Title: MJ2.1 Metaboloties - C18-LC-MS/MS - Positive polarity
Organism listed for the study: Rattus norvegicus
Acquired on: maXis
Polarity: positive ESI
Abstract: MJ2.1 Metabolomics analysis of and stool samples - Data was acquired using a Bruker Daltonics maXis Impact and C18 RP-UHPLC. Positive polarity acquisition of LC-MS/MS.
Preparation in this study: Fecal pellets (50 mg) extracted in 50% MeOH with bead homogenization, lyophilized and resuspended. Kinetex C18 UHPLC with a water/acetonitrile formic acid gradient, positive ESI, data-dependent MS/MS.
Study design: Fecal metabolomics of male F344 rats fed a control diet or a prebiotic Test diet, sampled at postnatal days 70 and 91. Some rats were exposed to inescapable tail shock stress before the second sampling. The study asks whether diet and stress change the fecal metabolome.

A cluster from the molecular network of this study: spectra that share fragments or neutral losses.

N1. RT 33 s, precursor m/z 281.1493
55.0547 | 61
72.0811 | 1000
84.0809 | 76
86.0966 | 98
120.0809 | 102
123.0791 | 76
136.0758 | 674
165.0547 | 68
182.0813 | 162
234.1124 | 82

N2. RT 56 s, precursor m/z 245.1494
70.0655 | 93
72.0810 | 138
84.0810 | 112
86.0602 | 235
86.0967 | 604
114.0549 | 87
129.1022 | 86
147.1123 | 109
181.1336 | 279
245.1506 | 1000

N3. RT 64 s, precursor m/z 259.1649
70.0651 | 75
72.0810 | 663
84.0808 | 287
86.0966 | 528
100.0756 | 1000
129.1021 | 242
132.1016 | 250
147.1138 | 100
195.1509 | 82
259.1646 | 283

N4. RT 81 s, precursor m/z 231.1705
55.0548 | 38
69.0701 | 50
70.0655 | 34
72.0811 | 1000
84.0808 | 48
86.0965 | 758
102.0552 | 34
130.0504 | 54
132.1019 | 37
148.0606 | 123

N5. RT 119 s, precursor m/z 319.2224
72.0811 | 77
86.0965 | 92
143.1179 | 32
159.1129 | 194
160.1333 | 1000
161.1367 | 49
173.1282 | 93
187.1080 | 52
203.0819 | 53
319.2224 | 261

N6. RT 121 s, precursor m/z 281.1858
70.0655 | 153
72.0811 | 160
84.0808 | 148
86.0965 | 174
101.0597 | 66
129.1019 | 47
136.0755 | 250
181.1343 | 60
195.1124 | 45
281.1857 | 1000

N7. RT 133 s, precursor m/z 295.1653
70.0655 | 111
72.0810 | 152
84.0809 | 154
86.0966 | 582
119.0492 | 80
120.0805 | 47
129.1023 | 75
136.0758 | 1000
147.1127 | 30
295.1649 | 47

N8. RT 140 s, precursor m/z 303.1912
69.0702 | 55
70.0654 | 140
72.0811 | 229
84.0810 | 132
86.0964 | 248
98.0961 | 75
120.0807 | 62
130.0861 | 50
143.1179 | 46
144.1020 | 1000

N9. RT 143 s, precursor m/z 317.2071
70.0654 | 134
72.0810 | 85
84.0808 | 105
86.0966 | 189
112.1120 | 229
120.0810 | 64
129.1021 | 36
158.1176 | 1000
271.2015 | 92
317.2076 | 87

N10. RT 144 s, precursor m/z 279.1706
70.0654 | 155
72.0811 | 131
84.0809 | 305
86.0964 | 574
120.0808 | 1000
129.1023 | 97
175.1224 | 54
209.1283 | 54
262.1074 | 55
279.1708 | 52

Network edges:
N7 - N10: 15.9946 (+O)
N9 - N7: 22.0419 (+H6O)
N7 - N4: 63.9947 (+C4O)
N7 - N3: 36.0004 (+C3)
N7 - N1: 14.0159 (+CH2)
N7 - N6: 13.9794 (+O -H2)
N7 - N2: 50.0159 (+C4H2)
N5 - N7: 24.0571 (+H8O)
N9 - N8: 14.0160 (+CH2)

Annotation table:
N10: Tentative: H-Leu-Phe-OH (C15H22N2O3, [M+H]+), CC(C)CC(N)C(=O)NC(Cc1ccccc1)C(=O)O, or a close isomer. Alternative with the same formula: H-Phe-Leu-OH (CC(C)CC(NC(=O)C(N)Cc1ccccc1)C(=O)O).
N7: H-Tyr-Ile-OH, CCC(C)C(NC(=O)C(N)Cc1ccc(O)cc1)C(=O)O or a close isomer (C15H22N2O4, [M+H]+). Class: Carboxylic acids and derivatives.
N9: C15H29N2O5+; most likely C15H28N2O5 as [M+H]+. No structure assigned.
N4: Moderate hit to ValylIsoleucine, CCC(C)C(NC(=O)C(N)C(C)C)C(=O)O; C11H22N2O3 as [M+H]+. The formula is firmer than the structure.
N3: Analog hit: Thr-Ile | CCC(C)C(NC(=O)C(N)C(C)O)C(=O)O | [M+H]+ | delta +26.0157 | +C2H2. So [M+H]+ of C12H22N2O4. The link is tentative.
N1: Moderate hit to Val-Tyr, CC(C)C(N)C(=O)NC(Cc1ccc(O)cc1)C(=O)O; C14H20N2O4 as [M+H]+. The formula is firmer than the structure. Alternative with the same formula: Tyrosyl-Valine (CC(C)C(NC(=O)C(N)Cc1ccc(O)cc1)C(=O)O).
N6: Ion formula C15H25N2O3+; adduct and structure open.
N2: C11H21N2O4+; most likely C11H20N2O4 as [M+H]+. No structure assigned. Class: Carboxylic acids and derivatives.
N5: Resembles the [M+H]+ spectrum of ValylIsoleucine (CCC(C)C(NC(=O)C(N)C(C)C)C(=O)O, m/z 231.1703); the precursor differs by +C4H8O2. Formula C15H30N2O5, [M+H]+. The link is tentative.
N8: C14H27N2O5+; most likely C14H26N2O5 as [M+H]+. No structure assigned.
